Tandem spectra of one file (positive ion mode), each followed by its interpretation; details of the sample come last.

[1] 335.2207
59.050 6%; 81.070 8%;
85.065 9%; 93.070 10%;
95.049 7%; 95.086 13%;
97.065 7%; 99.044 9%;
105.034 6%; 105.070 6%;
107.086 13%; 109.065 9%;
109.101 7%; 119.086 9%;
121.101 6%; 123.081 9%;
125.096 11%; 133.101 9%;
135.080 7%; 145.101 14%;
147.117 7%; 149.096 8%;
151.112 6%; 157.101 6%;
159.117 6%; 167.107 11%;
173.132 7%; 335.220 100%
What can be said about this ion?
Composition C20H31O4+; not identified further. Retention 2.9 min.
Annotated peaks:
- 335.220: C20H31O4+ (precursor)
- 173.132: C13H17+
- 167.107: C10H15O2+
- 159.117: C12H15+
- 157.101: C12H13+
- 151.112: C10H15O+
- 149.096: C10H13O+
- 147.117: C11H15+
- 145.101: C11H13+
- 135.080: C9H11O+
- 133.101: C10H13+
- 125.096: C8H13O+
- 123.081: C8H11O+
- 121.101: C9H13+
- 119.086: C9H11+
- 109.101: C8H13+
- 109.065: C7H9O+
- 107.086: C8H11+
- 105.070: C8H9+
- 105.034: C7H5O+
- 99.044: C5H7O2+
- 97.065: C6H9O+
- 95.086: C7H11+
- 95.049: C6H7O+
- 93.070: C7H9+
- 85.065: C5H9O+
- 81.070: C6H9+
- 59.050: C3H7O+

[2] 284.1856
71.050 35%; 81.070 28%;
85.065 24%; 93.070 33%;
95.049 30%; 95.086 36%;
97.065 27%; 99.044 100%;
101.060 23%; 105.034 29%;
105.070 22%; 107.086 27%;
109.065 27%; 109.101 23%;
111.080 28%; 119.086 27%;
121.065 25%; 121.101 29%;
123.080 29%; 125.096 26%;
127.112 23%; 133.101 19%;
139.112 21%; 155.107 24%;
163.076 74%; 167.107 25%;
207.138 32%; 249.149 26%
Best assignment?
Composition C15H26NO4+; not identified further. Retention 2.8 min.
Annotated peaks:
- 249.149: C15H21O3+ (loss of H2O + NH3)
- 207.138: C13H19O2+ (loss of C2H7NO2)
- 167.107: C10H15O2+
- 155.107: C9H15O2+
- 139.112: C9H15O+
- 133.101: C10H13+
- 127.112: C8H15O+
- 125.096: C8H13O+
- 123.080: C8H11O+
- 121.101: C9H13+
- 121.065: C8H9O+
- 119.086: C9H11+
- 111.080: C7H11O+
- 109.101: C8H13+
- 109.065: C7H9O+
- 107.086: C8H11+
- 105.070: C8H9+
- 105.034: C7H5O+
- 101.060: C5H9O2+
- 99.044: C5H7O2+
- 97.065: C6H9O+
- 95.086: C7H11+
- 95.049: C6H7O+
- 93.070: C7H9+
- 85.065: C5H9O+
- 81.070: C6H9+
- 71.050: C4H7O+

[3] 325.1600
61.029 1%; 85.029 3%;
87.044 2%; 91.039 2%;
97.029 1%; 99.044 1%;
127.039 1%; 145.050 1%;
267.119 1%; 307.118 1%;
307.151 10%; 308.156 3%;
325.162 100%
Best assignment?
Formula C12H24N2O8 ([M+H]+), rings plus double bonds: 2. No structure assigned. Retention 1.5 min.
Annotated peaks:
- 325.162: C12H25N2O8+ (precursor)
- 307.151: C12H23N2O7+ (loss of H2O)
- 267.119: C9H19N2O7+ (loss of C3H6O)
- 145.050: C6H9O4+
- 127.039: C6H7O3+
- 99.044: C5H7O2+
- 97.029: C5H5O2+
- 91.039: C3H7O3+
- 87.044: C4H7O2+
- 85.029: C4H5O2+
- 61.029: C2H5O2+

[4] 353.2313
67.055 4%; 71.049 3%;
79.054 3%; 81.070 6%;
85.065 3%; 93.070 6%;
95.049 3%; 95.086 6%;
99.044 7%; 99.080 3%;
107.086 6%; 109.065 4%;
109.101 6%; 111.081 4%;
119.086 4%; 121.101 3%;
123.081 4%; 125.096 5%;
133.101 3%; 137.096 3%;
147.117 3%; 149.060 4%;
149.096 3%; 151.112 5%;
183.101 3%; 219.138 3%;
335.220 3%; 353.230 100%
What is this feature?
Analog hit: Sterebin A | CC(=O)C=CC1C(C)(O)C(O)C(O)C2C(C)(C)CCCC21C | [M+H]+ | delta +42.0106 | +C2H2O. Likely C20H32O5, observed as [M+H]+. Treat the relationship as a lead only. Retention 3.2 min.
Annotated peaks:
- 353.230: C20H33O5+ (precursor)
- 151.112: C10H15O+
- 149.096: C10H13O+
- 149.060: C9H9O2+
- 147.117: C11H15+
- 137.096: C9H13O+
- 133.101: C10H13+
- 125.096: C8H13O+
- 123.081: C8H11O+
- 121.101: C9H13+
- 119.086: C9H11+
- 111.081: C7H11O+
- 109.101: C8H13+
- 109.065: C7H9O+
- 107.086: C8H11+
- 99.080: C6H11O+
- 99.044: C5H7O2+
- 95.086: C7H11+
- 95.049: C6H7O+
- 93.070: C7H9+
- 85.065: C5H9O+
- 81.070: C6H9+
- 79.054: C6H7+
- 71.049: C4H7O+
- 67.055: C5H7+

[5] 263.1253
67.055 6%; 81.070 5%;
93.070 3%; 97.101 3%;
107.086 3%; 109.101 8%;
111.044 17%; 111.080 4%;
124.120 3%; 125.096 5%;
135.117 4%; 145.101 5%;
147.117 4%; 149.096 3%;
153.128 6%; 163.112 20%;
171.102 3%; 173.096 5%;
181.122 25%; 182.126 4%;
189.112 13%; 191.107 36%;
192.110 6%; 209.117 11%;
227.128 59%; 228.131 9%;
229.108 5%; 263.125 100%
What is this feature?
Composition C13H20NaO4+; not identified further. This ion alone may not settle the call. Retention 2.4 min.
Annotated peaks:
- 263.125: C13H20NaO4+ (precursor)
- 227.128: C12H19O4+ (loss of CHNa)
- 209.117: C12H17O3+ (loss of CH3NaO)
- 191.107: C12H15O2+ (loss of CH5NaO2)
- 189.112: C9H17O4+ (loss of C4H3Na)
- 181.122: C11H17O2+ (loss of C2H3NaO2)
- 173.096: C12H13O+ (loss of CH7NaO3)
- 171.102: C9H15O3+ (loss of C4H5NaO)
- 163.112: C11H15O+
- 153.128: C10H17O+
- 149.096: C10H13O+
- 147.117: C11H15+
- 145.101: C11H13+
- 135.117: C10H15+
- 125.096: C8H13O+
- 111.080: C7H11O+
- 111.044: C6H7O2+
- 109.101: C8H13+
- 107.086: C8H11+
- 97.101: C7H13+
- 93.070: C7H9+
- 81.070: C6H9+
- 67.055: C5H7+

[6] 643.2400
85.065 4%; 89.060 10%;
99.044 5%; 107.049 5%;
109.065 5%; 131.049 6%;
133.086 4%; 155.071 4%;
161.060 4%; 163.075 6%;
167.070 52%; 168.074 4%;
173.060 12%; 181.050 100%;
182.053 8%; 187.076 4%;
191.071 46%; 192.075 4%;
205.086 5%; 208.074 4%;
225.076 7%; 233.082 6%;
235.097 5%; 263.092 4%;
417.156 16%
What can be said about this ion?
C33H39O13+; most likely C33H38O13 as [M+H]+. No structure assigned. Likely class: Furanoid lignans. Retention 2.8 min.
Annotated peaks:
- 417.156: C22H25O8+
- 263.092: C14H15O5+
- 235.097: C13H15O4+
- 233.082: C13H13O4+
- 225.076: C11H13O5+
- 205.086: C12H13O3+
- 191.071: C11H11O3+
- 181.050: C9H9O4+
- 173.060: C11H9O2+
- 167.070: C9H11O3+
- 163.075: C10H11O2+
- 155.071: C8H11O3+
- 133.086: C6H13O3+
- 131.049: C9H7O+
- 109.065: C7H9O+
- 107.049: C7H7O+
- 99.044: C5H7O2+
- 89.060: C4H9O2+

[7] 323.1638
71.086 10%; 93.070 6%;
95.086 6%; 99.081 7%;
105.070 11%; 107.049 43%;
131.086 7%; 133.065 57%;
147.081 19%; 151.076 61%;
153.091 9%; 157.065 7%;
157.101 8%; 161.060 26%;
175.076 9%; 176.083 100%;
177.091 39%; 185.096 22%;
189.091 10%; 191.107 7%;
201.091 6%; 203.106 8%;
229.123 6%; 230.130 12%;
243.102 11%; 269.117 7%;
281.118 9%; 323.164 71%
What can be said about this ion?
Precursor ion composition C21H23O3+; no structure assigned. Retention 3.7 min.
Annotated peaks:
- 323.164: C21H23O3+ (precursor)
- 281.118: C18H17O3+ (loss of C3H6)
- 269.117: C17H17O3+ (loss of C4H6)
- 243.102: C15H15O3+ (loss of C6H8)
- 230.130: C15H18O2+•
- 229.123: C15H17O2+ (loss of C6H6O)
- 203.106: C13H15O2+
- 201.091: C13H13O2+
- 191.107: C12H15O2+
- 189.091: C12H13O2+
- 185.096: C13H13O+
- 177.091: C11H13O2+
- 176.083: C11H12O2+•
- 175.076: C11H11O2+
- 161.060: C10H9O2+
- 157.101: C12H13+
- 157.065: C11H9O+
- 153.091: C9H13O2+
- 151.076: C9H11O2+
- 147.081: C10H11O+
- 133.065: C9H9O+
- 131.086: C10H11+
- 107.049: C7H7O+
- 105.070: C8H9+
- 99.081: C6H11O+
- 95.086: C7H11+
- 93.070: C7H9+
- 71.086: C5H11+

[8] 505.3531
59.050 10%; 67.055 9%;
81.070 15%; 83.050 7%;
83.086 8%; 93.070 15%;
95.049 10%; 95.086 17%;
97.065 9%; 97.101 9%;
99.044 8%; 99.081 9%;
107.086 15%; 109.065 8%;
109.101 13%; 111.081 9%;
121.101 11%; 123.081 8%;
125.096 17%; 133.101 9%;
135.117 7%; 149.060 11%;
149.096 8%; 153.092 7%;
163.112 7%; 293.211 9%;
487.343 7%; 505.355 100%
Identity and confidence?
Tentative composition C30H49O6+. This ion alone may not settle the call. Retention 3.7 min.
Annotated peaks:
- 505.355: C30H49O6+ (precursor)
- 487.343: C30H47O5+ (loss of H2O)
- 293.211: C18H29O3+
- 163.112: C11H15O+
- 153.092: C9H13O2+
- 149.096: C10H13O+
- 149.060: C9H9O2+
- 135.117: C10H15+
- 133.101: C10H13+
- 125.096: C8H13O+
- 123.081: C8H11O+
- 121.101: C9H13+
- 111.081: C7H11O+
- 109.101: C8H13+
- 109.065: C7H9O+
- 107.086: C8H11+
- 99.081: C6H11O+
- 99.044: C5H7O2+
- 97.101: C7H13+
- 97.065: C6H9O+
- 95.086: C7H11+
- 95.049: C6H7O+
- 93.070: C7H9+
- 83.086: C6H11+
- 83.050: C5H7O+
- 81.070: C6H9+
- 67.055: C5H7+
- 59.050: C3H7O+

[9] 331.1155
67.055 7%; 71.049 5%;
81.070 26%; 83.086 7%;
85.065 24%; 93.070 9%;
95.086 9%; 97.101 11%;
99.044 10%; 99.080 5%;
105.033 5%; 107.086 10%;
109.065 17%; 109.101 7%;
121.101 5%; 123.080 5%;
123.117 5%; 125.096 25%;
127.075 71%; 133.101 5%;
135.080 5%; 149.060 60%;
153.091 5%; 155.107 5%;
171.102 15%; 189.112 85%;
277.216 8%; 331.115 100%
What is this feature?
C16H20NaO6+; most likely C16H20O6 as [M+Na]+. No structure assigned. This ion alone may not settle the call. Retention 3.1 min.
Annotated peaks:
- 331.115: C16H20NaO6+ (precursor)
- 189.112: C9H17O4+
- 171.102: C9H15O3+
- 155.107: C9H15O2+
- 153.091: C9H13O2+
- 149.060: C9H9O2+
- 135.080: C9H11O+
- 133.101: C10H13+
- 127.075: C7H11O2+
- 125.096: C8H13O+
- 123.117: C9H15+
- 123.080: C8H11O+
- 121.101: C9H13+
- 109.101: C8H13+
- 109.065: C7H9O+
- 107.086: C8H11+
- 105.033: C7H5O+
- 99.080: C6H11O+
- 99.044: C5H7O2+
- 97.101: C7H13+
- 95.086: C7H11+
- 93.070: C7H9+
- 85.065: C5H9O+
- 83.086: C6H11+
- 81.070: C6H9+
- 71.049: C4H7O+
- 67.055: C5H7+

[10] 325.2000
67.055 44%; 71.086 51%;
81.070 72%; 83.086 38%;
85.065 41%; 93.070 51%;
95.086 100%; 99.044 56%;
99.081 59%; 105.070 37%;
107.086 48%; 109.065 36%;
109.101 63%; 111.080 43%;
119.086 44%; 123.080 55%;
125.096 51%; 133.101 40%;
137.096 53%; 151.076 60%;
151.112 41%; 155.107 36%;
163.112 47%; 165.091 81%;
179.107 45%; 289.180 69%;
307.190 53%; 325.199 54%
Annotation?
No confident match or formula. Retention 3.5 min.

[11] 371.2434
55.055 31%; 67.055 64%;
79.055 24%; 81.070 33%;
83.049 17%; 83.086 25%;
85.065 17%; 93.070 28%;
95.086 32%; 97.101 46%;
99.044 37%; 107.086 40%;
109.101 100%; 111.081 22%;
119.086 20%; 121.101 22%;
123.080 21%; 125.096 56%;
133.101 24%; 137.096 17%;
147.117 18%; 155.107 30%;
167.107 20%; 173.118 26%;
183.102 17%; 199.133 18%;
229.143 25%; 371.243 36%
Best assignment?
C20H35O6+; most likely C20H34O6 as [M+H]+. No structure assigned. Retention 3.1 min.
Annotated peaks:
- 371.243: C20H35O6+ (precursor)
- 229.143: C12H21O4+
- 199.133: C11H19O3+
- 183.102: C10H15O3+
- 173.118: C9H17O3+
- 167.107: C10H15O2+
- 155.107: C9H15O2+
- 147.117: C11H15+
- 137.096: C9H13O+
- 133.101: C10H13+
- 125.096: C8H13O+
- 123.080: C8H11O+
- 121.101: C9H13+
- 119.086: C9H11+
- 111.081: C7H11O+
- 109.101: C8H13+
- 107.086: C8H11+
- 99.044: C5H7O2+
- 97.101: C7H13+
- 95.086: C7H11+
- 93.070: C7H9+
- 85.065: C5H9O+
- 83.086: C6H11+
- 83.049: C5H7O+
- 81.070: C6H9+
- 79.055: C6H7+
- 67.055: C5H7+
- 55.055: C4H7+

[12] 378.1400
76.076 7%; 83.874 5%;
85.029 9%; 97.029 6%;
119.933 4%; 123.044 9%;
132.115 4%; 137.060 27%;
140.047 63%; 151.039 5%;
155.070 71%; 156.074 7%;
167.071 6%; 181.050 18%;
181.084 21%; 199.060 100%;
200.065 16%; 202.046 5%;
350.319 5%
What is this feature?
Composition C15H24NO10+; not identified further. Retention 1.0 min.
Annotated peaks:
- 199.060: C9H11O5+
- 181.050: C9H9O4+
- 167.071: C9H11O3+
- 155.070: C8H11O3+
- 151.039: C8H7O3+
- 140.047: C7H8O3+•
- 137.060: C8H9O2+
- 123.044: C7H7O2+
- 97.029: C5H5O2+
- 85.029: C4H5O2+

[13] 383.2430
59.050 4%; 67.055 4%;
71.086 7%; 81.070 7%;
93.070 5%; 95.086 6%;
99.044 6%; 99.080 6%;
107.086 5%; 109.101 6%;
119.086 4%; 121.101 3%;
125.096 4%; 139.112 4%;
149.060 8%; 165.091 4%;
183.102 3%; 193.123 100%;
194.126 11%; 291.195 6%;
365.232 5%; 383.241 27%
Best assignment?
Tentative composition C21H35O6+. Retention 3.8 min.
Annotated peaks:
- 383.241: C21H35O6+ (precursor)
- 365.232: C21H33O5+ (loss of H2O)
- 291.195: C18H27O3+ (loss of C3H8O3)
- 193.123: C12H17O2+
- 149.060: C9H9O2+
- 139.112: C9H15O+
- 125.096: C8H13O+
- 109.101: C8H13+
- 107.086: C8H11+
- 99.080: C6H11O+
- 99.044: C5H7O2+
- 95.086: C7H11+
- 93.070: C7H9+
- 81.070: C6H9+
- 71.086: C5H11+
- 67.055: C5H7+

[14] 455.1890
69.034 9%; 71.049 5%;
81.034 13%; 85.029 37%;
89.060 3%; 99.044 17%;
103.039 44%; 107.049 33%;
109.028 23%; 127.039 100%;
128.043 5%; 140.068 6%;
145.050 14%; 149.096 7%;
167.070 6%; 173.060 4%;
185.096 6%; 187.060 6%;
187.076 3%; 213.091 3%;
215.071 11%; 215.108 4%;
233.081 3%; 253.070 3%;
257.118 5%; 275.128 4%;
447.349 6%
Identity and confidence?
C22H31O10+; most likely C22H30O10 as [M+H]+. No structure assigned. Retention 2.1 min.
Annotated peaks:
- 275.128: C16H19O4+
- 257.118: C16H17O3+
- 215.071: C13H11O3+
- 187.060: C8H11O5+
- 185.096: C13H13O+
- 167.070: C9H11O3+
- 149.096: C10H13O+
- 145.050: C6H9O4+
- 127.039: C6H7O3+
- 109.028: C6H5O2+
- 107.049: C7H7O+
- 103.039: C4H7O3+
- 99.044: C5H7O2+
- 85.029: C4H5O2+
- 81.034: C5H5O+
- 71.049: C4H7O+
- 69.034: C4H5O+

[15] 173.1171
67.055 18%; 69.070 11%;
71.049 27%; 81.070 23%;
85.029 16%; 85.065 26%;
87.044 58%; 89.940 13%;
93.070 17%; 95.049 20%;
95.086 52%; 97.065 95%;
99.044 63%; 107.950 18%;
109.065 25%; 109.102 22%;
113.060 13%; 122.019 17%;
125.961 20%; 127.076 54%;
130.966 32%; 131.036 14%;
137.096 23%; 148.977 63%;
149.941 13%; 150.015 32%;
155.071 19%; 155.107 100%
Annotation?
C9H17O3+; most likely C9H16O3 as [M+H]+. No structure assigned. Retention 0.8 min.
Annotated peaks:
- 155.107: C9H15O2+ (loss of H2O)
- 137.096: C9H13O+ (loss of 2 H2O)
- 127.076: C7H11O2+ (loss of C2H6O)
- 113.060: C6H9O2+ (loss of C3H8O)
- 109.102: C8H13+ (loss of CH2O2 + H2O)
- 109.065: C7H9O+ (loss of C2H8O2)
- 99.044: C5H7O2+ (loss of C4H10O)
- 97.065: C6H9O+ (loss of C3H8O2)
- 95.086: C7H11+ (loss of C2H6O3)
- 95.049: C6H7O+ (loss of C3H10O2)
- 93.070: C7H9+ (loss of C2H8O3)
- 87.044: C4H7O2+ (loss of C5H10O)
- 85.065: C5H9O+ (loss of C4H8O2)
- 85.029: C4H5O2+ (loss of C5H12O)
- 81.070: C6H9+ (loss of C3H8O3)
- 71.049: C4H7O+
- 69.070: C5H9+
- 67.055: C5H7+

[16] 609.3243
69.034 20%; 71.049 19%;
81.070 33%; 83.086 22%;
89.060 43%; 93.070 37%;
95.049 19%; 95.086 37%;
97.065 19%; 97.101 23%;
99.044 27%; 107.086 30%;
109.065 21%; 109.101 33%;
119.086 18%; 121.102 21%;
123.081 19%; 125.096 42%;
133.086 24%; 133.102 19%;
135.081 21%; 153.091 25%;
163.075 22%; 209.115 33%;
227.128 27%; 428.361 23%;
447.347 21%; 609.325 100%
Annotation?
C30H50NaO11+; most likely C30H50O11 as [M+Na]+. No structure assigned. This ion alone may not settle the call. Retention 3.8 min.
Annotated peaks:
- 609.325: C30H50NaO11+ (precursor)
- 447.347: C28H47O4+
- 227.128: C12H19O4+
- 209.115: C10H18NaO3+
- 163.075: C10H11O2+
- 153.091: C9H13O2+
- 135.081: C9H11O+
- 133.102: C10H13+
- 133.086: C6H13O3+
- 125.096: C8H13O+
- 123.081: C8H11O+
- 121.102: C9H13+
- 119.086: C9H11+
- 109.101: C8H13+
- 109.065: C7H9O+
- 107.086: C8H11+
- 99.044: C5H7O2+
- 97.101: C7H13+
- 97.065: C6H9O+
- 95.086: C7H11+
- 95.049: C6H7O+
- 93.070: C7H9+
- 89.060: C4H9O2+
- 83.086: C6H11+
- 81.070: C6H9+
- 71.049: C4H7O+
- 69.034: C4H5O+

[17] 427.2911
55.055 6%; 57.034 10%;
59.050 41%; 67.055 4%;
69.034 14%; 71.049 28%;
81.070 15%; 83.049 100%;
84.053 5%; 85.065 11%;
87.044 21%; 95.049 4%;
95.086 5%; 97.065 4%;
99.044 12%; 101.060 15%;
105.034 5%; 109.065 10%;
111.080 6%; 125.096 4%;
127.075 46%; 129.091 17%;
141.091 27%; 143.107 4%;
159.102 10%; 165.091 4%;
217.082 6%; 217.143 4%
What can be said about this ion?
C20H43O9+; most likely C20H42O9 as [M+H]+. No structure assigned. Likely class: Organooxygen compounds. Retention 2.4 min.
Annotated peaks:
- 159.102: C8H15O3+
- 141.091: C8H13O2+
- 129.091: C7H13O2+
- 127.075: C7H11O2+
- 125.096: C8H13O+
- 111.080: C7H11O+
- 109.065: C7H9O+
- 105.034: C7H5O+
- 101.060: C5H9O2+
- 99.044: C5H7O2+
- 97.065: C6H9O+
- 95.086: C7H11+
- 95.049: C6H7O+
- 87.044: C4H7O2+
- 85.065: C5H9O+
- 83.049: C5H7O+
- 81.070: C6H9+
- 71.049: C4H7O+
- 69.034: C4H5O+
- 59.050: C3H7O+
- 57.034: C3H5O+
- 55.055: C4H7+
Structure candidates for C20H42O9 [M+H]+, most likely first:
- 11% CC(O)COCC(COCC(C)O)(COCC(C)O)COCC(C)OCC(C)O
- 7% CC(O)COCC(CO)(COCC(C)OCC(C)O)COCC(C)OCC(C)O
- 82% other

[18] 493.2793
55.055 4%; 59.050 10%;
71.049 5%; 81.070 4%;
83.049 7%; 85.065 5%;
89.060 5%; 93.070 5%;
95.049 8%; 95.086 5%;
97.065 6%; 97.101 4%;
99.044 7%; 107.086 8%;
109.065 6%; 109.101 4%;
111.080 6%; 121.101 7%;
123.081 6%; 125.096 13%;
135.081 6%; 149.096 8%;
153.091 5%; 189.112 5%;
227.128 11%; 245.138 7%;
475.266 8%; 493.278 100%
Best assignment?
Tentative composition C27H41O8+. Retention 2.7 min.
Annotated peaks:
- 493.278: C27H41O8+ (precursor)
- 245.138: C12H21O5+
- 227.128: C12H19O4+
- 189.112: C9H17O4+
- 153.091: C9H13O2+
- 149.096: C10H13O+
- 135.081: C9H11O+
- 125.096: C8H13O+
- 123.081: C8H11O+
- 121.101: C9H13+
- 111.080: C7H11O+
- 109.101: C8H13+
- 109.065: C7H9O+
- 107.086: C8H11+
- 99.044: C5H7O2+
- 97.101: C7H13+
- 97.065: C6H9O+
- 95.086: C7H11+
- 95.049: C6H7O+
- 93.070: C7H9+
- 85.065: C5H9O+
- 83.049: C5H7O+
- 81.070: C6H9+
- 71.049: C4H7O+
- 59.050: C3H7O+
- 55.055: C4H7+

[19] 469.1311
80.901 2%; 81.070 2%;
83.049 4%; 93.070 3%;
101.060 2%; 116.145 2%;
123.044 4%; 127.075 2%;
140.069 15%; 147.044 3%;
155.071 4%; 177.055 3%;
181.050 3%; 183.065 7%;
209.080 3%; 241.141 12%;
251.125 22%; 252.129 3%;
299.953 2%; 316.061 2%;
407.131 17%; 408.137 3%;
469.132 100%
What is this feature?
C19H26NaO12+; most likely C19H26O12 as [M+Na]+. No structure assigned. Retention 1.6 min.
Annotated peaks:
- 469.132: C19H26NaO12+ (precursor)
- 407.131: C18H24NaO9+ (loss of CH2O3)
- 251.125: C12H20NaO4+
- 241.141: C11H22NaO4+
- 209.080: C11H13O4+
- 183.065: C9H11O4+
- 181.050: C9H9O4+
- 177.055: C10H9O3+
- 155.071: C8H11O3+
- 147.044: C9H7O2+
- 127.075: C7H11O2+
- 123.044: C7H7O2+
- 101.060: C5H9O2+
- 93.070: C7H9+
- 83.049: C5H7O+
- 81.070: C6H9+
Structure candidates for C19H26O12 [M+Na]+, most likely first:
- 53% COc1cc(OC2OC(COC(=O)CC(C)(O)CC(=O)O)C(O)C(O)C2O)ccc1O
- 47% other

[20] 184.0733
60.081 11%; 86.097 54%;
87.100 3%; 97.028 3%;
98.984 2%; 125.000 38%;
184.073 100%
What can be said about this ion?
Putatively Phosphocholine (C5H15NO4P, [M]+): C[N+](C)(C)CCOP(=O)(O)O. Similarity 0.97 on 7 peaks. Retention 0.3 min.
Annotated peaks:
- 184.073: C5H15NO4P+ (precursor)
- 125.000: C2H6O4P+ (loss of C3H9N)
- 98.984: H4O4P+ (loss of C5H11N)
- 86.097: C5H12N+ (loss of H3PO4)
- 60.081: C3H10N+ protonated trimethylamine

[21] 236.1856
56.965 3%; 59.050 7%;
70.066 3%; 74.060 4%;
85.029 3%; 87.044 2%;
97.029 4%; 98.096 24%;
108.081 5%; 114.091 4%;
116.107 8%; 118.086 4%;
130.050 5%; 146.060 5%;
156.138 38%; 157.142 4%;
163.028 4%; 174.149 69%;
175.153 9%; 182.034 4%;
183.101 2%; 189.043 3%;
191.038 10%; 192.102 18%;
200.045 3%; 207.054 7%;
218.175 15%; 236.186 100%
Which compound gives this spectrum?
C11H26NO4+; most likely C11H25NO4 as [M+H]+. No structure assigned. Retention 0.4 min.
Annotated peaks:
- 236.186: C11H26NO4+ (precursor)
- 218.175: C11H24NO3+ (loss of H2O)
- 174.149: C9H20NO2+ (loss of C2H6O2)
- 156.138: C9H18NO+ (loss of C2H8O3)
- 118.086: C5H12NO2+
- 116.107: C6H14NO+
- 114.091: C6H12NO+
- 108.081: C7H10N+
- 98.096: C6H12N+
- 97.029: C5H5O2+
- 85.029: C4H5O2+
- 74.060: C3H8NO+
- 70.066: C4H8N+
- 59.050: C3H7O+
Structure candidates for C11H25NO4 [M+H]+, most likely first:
- 38% CC(O)CN(CC(C)O)CC(C)OCCO
- 62% other

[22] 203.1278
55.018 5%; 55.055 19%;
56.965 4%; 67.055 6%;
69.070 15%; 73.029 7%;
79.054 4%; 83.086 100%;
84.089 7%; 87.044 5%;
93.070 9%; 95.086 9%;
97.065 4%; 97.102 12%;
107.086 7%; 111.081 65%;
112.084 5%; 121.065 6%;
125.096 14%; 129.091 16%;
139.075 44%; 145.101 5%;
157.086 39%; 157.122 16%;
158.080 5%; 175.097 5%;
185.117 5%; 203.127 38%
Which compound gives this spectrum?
Composition C10H19O4+; not identified further. Retention 2.8 min.
Annotated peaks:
- 203.127: C10H19O4+ (precursor)
- 185.117: C10H17O3+ (loss of H2O)
- 175.097: C8H15O4+ (loss of C2H4)
- 157.122: C9H17O2+ (loss of CH2O2)
- 157.086: C8H13O3+ (loss of C2H6O)
- 139.075: C8H11O2+ (loss of C2H8O2)
- 129.091: C7H13O2+ (loss of C3H6O2)
- 125.096: C8H13O+ (loss of C2H6O3)
- 121.065: C8H9O+ (loss of C2H10O3)
- 111.081: C7H11O+ (loss of C3H8O3)
- 107.086: C8H11+ (loss of C2H8O4)
- 97.102: C7H13+
- 97.065: C6H9O+
- 95.086: C7H11+
- 93.070: C7H9+
- 87.044: C4H7O2+
- 83.086: C6H11+
- 79.054: C6H7+
- 73.029: C3H5O2+
- 69.070: C5H9+
- 67.055: C5H7+
- 55.055: C4H7+
- 55.018: C3H3O+

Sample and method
Source: Homo sapiens
Acquired on: Q Exactive
Extract: ethanol-water (9:1)
Material: colostrum
Method: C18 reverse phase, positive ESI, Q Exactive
Time: day 8
Tags: SEED, untargeted metabolomics, fecal
